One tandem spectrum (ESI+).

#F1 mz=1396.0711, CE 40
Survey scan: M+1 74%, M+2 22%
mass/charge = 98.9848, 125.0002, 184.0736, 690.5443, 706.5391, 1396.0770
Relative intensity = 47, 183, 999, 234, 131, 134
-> No confident match or formula. Eluted at 297 s.

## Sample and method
Organism or sample type: Homo sapiens; Rickettsia parkeri
Instrument: Thermo Q Exactive HF hybrid Orbitrap
Study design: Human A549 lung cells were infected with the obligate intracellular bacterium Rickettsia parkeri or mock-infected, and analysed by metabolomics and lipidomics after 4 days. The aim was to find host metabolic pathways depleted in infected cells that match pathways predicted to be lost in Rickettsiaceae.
Time: 4 days
Treatment: Rickettsia parkeri infection
Strain: A549
Material: A549 cells
Title: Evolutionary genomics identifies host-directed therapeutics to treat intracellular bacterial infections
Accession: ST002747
